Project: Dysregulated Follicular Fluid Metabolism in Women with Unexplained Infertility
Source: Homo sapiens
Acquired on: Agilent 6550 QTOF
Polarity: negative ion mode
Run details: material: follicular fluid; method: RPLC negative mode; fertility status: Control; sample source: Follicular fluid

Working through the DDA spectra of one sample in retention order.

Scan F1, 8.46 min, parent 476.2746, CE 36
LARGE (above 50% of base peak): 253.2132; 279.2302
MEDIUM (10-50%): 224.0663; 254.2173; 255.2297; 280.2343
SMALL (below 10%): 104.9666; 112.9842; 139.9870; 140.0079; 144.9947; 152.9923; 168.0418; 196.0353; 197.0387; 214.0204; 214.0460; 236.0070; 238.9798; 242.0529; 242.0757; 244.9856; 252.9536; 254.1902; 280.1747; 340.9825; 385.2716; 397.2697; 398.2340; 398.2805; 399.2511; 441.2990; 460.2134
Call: lysophosphatidylethanolamine; LPE 18:2; C23H44NO7P; [M-H]-.
Assigned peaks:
- 168.0418 = C4H11NO4P-
- 196.0353 = C5H11NO5P-
- 224.0663 = C7H15NO5P-
- 254.1902 = C18H24N-
- 255.2297 = C16H31O2-
- 279.2302 = C18H31O2-

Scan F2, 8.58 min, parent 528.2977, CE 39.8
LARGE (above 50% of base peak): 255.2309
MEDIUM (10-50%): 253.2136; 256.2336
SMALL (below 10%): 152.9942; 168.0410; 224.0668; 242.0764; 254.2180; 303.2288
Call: No annotation.

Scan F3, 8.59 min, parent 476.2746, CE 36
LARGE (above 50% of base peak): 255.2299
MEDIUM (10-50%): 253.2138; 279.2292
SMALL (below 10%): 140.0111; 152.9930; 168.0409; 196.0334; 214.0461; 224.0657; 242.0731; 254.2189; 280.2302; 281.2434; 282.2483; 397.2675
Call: LPE 18:2, C23H44NO7P, [M-H]-; lysophosphatidylethanolamine by its class-specific fragments.
Assigned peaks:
- 168.0409 = C4H11NO4P-
- 253.2138 = C16H29O2-
- 255.2299 = C16H31O2-
- 279.2292 = C18H31O2-

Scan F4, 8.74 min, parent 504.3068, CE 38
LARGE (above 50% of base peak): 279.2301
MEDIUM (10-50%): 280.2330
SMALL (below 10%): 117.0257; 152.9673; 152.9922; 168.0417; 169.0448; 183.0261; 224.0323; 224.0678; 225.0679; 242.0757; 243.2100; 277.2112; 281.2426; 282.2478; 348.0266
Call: C25H47NO7P-; most likely C25H48NO7P as [M-H]-. No structure assigned. Estimated probability 0.96.
Assigned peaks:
- 168.0417 = C4H11NO4P-
- 224.0678 = C7H15NO5P-
- 279.2301 = C18H31O2-
Candidates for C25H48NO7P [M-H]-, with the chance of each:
- CCCCCC=CCC=CCCCCCCCC(=O)OCC(O)COP(=O)(O)OCCN(C)C (in silico): 0.13
- CCCCCC=CCC=CCCCCCCCC(=O)OC(CO)COP(=O)(O)OCCN(C)C: 0.13
- not listed: 0.74

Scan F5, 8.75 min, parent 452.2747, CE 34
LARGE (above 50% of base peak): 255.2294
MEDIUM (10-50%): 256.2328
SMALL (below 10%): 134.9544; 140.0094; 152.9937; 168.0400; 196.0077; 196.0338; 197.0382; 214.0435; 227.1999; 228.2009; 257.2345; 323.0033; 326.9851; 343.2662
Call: lysophosphatidylethanolamine; LPE 16:0; C21H44NO7P; [M-H]-.
Assigned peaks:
- 255.2294 = C16H31O2-

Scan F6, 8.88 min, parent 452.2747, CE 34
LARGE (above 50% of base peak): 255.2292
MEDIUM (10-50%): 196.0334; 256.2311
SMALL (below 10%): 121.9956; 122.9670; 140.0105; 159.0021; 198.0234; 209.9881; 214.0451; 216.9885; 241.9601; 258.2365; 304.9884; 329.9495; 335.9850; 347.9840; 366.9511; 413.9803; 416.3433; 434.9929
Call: Fragments are those of a lysophosphatidylethanolamine. Mass fits LPE 16:0, C21H44NO7P, as [M-H]-.
Assigned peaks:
- 140.0105 = C2H7NO4P-

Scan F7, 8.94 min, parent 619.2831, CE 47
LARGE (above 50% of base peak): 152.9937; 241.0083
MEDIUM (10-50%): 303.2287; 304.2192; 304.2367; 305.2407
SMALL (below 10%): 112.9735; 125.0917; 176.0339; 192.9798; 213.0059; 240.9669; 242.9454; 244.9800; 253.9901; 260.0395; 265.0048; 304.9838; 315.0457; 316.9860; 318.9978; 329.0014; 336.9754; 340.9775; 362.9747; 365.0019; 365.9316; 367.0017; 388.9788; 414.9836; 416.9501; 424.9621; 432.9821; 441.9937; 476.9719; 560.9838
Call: Fragments are those of a lysophosphatidylinositol. Mass fits LPI 20:4, C29H49O12P, as [M-H]-.
Assigned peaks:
- 152.9937 = C3H6O5P-
- 303.2287 = C20H31O2-
- 304.2367 = C20H32O2-•
- 315.0457 = C9H16O10P-
- 318.9978 = C14H8O7P-

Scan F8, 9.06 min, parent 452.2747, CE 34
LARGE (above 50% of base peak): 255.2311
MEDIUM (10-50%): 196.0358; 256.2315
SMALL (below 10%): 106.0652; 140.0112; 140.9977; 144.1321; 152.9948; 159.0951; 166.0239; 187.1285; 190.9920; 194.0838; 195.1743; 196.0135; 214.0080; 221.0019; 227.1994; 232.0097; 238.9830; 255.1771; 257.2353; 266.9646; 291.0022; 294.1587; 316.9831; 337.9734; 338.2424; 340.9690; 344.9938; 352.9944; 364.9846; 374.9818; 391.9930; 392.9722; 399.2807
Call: Fragments are those of a lysophosphatidylethanolamine. Mass fits LPE 16:0, C21H44NO7P, as [M-H]-.
Assigned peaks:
- 140.0112 = C2H7NO4P-
- 196.0358 = C5H11NO5P-
- 255.2311 = C16H31O2-

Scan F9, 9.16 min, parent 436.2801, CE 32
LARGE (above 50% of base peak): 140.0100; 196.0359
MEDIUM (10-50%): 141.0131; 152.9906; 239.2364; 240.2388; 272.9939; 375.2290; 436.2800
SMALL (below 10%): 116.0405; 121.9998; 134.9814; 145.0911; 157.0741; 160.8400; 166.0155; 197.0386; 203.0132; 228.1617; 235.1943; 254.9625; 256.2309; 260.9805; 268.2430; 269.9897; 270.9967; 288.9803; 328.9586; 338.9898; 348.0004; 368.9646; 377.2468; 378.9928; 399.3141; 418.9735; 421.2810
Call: Composition C21H43NO6P-; not identified further. Estimated probability 0.91.
Assigned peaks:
- 121.9998 = C2H5NO3P-
- 140.0100 = C2H7NO4P-
- 196.0359 = C5H11NO5P-
- 239.2364 = C16H31O-
- 375.2290 = C19H36O5P- loss of C2H7NO
- 436.2800 = C21H43NO6P- (precursor)

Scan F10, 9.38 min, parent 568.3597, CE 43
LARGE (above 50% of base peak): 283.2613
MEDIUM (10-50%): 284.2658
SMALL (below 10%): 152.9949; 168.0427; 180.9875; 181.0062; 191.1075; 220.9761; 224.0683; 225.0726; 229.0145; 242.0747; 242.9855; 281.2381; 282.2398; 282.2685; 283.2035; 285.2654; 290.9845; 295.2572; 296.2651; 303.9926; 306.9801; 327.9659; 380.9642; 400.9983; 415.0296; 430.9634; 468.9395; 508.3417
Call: Lipid LPC 18:0 (C26H54NO7P, [M+HCOO]-); chains and positions are not fixed. Estimated probability 0.93.
Assigned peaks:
- 152.9949 = C3H6O5P-
- 168.0427 = C4H11NO4P-
- 224.0683 = C7H15NO5P-
- 283.2613 = C18H35O2-

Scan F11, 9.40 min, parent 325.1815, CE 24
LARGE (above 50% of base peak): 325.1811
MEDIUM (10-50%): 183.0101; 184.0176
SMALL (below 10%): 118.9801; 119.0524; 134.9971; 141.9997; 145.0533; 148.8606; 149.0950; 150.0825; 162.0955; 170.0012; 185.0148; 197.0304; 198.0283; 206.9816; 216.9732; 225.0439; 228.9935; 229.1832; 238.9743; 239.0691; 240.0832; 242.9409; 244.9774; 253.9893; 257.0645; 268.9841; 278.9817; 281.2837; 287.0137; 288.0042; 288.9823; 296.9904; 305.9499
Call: C18H29O3S-; most likely C18H30O3S as [M-H]-. No structure assigned. Likely class: Benzene and substituted derivatives. Estimated probability 0.99.
Assigned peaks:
- 118.9801 = C3H3O3S-
- 119.0524 = C5H11OS-
- 149.0950 = C10H13O-
- 183.0101 = C8H7O3S-
- 184.0176 = C8H8O3S-•
- 325.1811 = C18H29O3S- (precursor)
Candidates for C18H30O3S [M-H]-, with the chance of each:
- Dodecylbenzenesulfonic acid, CCCCCCCCCCCCc1ccc(S(=O)(=O)O)cc1: 0.24
- 4-dodecan-3-ylbenzenesulfonic acid, CCCCCCCCCC(CC)c1ccc(S(=O)(=O)O)cc1: 0.09
- 2-dodecylbenzenesulfonic acid, CCCCCCCCCCCCc1ccccc1S(=O)(=O)O: 0.04
- not listed: 0.63

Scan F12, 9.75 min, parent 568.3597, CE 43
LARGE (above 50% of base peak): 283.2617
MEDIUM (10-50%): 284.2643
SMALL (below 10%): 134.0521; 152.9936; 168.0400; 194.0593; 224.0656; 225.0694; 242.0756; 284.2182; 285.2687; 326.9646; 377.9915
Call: Lipid LPC 18:0 (C26H54NO7P, [M+HCOO]-); chains and positions are not fixed. Estimated probability 0.95.
Assigned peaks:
- 283.2617 = C18H35O2-

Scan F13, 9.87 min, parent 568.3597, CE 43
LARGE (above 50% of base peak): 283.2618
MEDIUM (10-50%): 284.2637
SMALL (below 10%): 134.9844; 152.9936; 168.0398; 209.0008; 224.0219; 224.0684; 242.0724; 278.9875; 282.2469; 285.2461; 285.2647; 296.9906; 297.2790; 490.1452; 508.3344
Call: Lipid LPC 18:0 (C26H54NO7P, [M+HCOO]-); chains and positions are not fixed. Estimated probability 0.94.
Assigned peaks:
- 224.0684 = C7H15NO5P-
- 283.2618 = C18H35O2-

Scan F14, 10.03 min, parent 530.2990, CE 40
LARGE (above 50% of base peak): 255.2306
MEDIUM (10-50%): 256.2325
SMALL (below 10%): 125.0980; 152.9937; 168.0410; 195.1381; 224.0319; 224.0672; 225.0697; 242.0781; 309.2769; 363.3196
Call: No confident match or formula.

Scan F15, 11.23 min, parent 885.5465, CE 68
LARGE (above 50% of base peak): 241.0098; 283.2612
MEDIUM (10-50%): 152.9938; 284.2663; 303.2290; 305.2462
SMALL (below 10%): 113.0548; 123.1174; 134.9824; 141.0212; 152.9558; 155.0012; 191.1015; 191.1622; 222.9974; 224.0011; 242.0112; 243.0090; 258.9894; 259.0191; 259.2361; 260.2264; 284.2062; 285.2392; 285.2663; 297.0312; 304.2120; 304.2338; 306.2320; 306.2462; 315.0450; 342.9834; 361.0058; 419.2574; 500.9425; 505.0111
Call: Fragments are those of a phosphatidylinositol. Mass fits PI 18:0_20:4, C47H83O13P, as [M-H]-.
Assigned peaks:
- 152.9938 = C3H6O5P-
- 241.0098 = C6H10O8P-
- 259.0191 = C6H12O9P-
- 283.2612 = C18H35O2-
- 303.2290 = C20H31O2-
- 305.2462 = C20H33O2-
- 315.0450 = C9H16O10P-

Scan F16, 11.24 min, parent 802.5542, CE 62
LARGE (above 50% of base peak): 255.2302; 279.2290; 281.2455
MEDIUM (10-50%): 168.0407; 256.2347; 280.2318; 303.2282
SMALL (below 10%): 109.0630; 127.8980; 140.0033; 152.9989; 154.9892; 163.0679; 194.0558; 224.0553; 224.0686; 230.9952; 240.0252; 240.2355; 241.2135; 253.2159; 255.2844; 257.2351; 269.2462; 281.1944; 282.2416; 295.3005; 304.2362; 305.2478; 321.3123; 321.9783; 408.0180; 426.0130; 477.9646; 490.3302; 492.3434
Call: Lipid PC 34:2 (C42H80NO8P, [M+HCOO]-); chains and positions are not fixed. Estimated probability 0.95.
Assigned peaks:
- 168.0407 = C8H8O4-•
- 255.2302 = C16H31O2-
- 279.2290 = C18H31O2-
- 281.2455 = C18H33O2-
- 282.2416 = C17H32NO2-
- 305.2478 = C20H33O2-

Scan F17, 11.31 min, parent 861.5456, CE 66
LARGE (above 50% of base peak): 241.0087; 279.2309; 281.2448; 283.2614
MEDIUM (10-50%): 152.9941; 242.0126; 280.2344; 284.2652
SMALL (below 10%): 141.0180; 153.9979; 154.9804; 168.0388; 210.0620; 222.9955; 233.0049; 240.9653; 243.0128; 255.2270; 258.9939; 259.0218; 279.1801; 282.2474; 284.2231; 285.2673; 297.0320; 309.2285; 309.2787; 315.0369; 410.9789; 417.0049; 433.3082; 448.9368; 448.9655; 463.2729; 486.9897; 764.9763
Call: Fragments are those of a phosphatidylinositol. Mass fits PI 36:2, C45H83O13P, as [M-H]-.
Assigned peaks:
- 152.9941 = C3H6O5P-
- 241.0087 = C6H10O8P-
- 279.1801 = C13H27O6-
- 279.2309 = C18H31O2-
- 281.2448 = C18H33O2-
- 283.2614 = C18H35O2-
- 309.2787 = C20H37O2-

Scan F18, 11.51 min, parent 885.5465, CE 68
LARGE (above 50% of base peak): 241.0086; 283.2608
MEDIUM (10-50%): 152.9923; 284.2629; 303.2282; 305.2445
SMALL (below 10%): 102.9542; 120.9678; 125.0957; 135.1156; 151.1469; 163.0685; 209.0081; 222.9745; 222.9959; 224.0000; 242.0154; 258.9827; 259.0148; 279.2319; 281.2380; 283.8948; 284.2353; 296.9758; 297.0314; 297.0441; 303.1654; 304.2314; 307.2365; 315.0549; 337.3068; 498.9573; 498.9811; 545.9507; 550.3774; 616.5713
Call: [M-H]- of PI 18:0_20:4, C47H83O13P (rule-based lipid annotation).
Assigned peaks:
- 241.0086 = C6H10O8P-
- 259.0148 = C13H8O4P-
- 283.2608 = C18H35O2-
- 305.2445 = C20H33O2-

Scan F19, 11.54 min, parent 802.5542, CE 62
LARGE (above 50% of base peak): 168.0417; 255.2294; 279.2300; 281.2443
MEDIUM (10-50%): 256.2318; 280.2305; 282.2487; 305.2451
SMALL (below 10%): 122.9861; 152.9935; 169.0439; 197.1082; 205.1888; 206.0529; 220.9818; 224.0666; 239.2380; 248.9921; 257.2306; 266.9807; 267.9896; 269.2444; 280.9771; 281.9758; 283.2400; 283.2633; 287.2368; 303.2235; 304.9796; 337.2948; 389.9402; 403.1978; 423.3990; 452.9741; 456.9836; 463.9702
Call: Lipid PC 34:2 (C42H80NO8P, [M+HCOO]-); chains and positions are not fixed. Estimated probability 0.94.
Assigned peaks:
- 168.0417 = C4H11NO4P-
- 224.0666 = C7H15NO5P-
- 255.2294 = C16H31O2-
- 279.2300 = C18H31O2-
- 305.2451 = C20H33O2-
